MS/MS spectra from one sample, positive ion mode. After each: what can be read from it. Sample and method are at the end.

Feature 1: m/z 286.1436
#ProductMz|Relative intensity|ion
115.0549|9|C9H7+ (C8H13NO3 lost)
135.0442|14|C8H7O2+ (C9H13NO lost)
143.0483|14|
159.0517|9|
171.0417|5|
201.0540|62|C12H9O3+ (*C(=O)C=CC=Cc1ccc2c(c1)OCO2)
286.1448|100|C17H20NO3+ precursor
Call: Putatively Piperine (C17H19NO3, [M+H]+): O=C(C=CC=Cc1ccc2c(c1)OCO2)N1CCCCC1. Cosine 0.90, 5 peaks. tR 0.6 min.

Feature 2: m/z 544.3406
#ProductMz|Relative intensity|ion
86.0980|1|
104.1085|4|
124.9991|1|C2H6O4P+
184.0738|23|C5H15NO4P+
526.3304|10|C28H49NO6P+ (H2O lost)
544.3410|100|C28H51NO7P+ precursor
Call: [M+H]+ of LPC 20:4, C28H50NO7P (rule-based lipid annotation). Double-bond position and branching are not determined. tR 1.3 min.

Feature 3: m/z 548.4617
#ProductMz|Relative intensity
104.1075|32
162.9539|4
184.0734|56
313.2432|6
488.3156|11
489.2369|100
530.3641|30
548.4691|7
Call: Unknown. tR 1.9 min.

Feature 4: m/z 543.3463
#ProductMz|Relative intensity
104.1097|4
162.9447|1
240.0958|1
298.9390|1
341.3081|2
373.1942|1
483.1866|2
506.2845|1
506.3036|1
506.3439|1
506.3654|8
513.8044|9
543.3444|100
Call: No annotation. tR 2.3 min.

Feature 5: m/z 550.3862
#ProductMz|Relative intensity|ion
104.1083|5|
124.9992|2|C2H6O4P+
184.0722|12|C9H12O4+•
429.9253|2|
473.3011|1|C25H46O6P+ (C3H11NO lost)
532.3745|16|C28H55NO6P+ (H2O lost)
550.3885|100|C28H57NO7P+ precursor
Call: LPC 20:1, C28H56NO7P, [M+H]+; lysophosphatidylcholine by its class-specific fragments. Double-bond position and branching are not determined. tR 2.5 min.

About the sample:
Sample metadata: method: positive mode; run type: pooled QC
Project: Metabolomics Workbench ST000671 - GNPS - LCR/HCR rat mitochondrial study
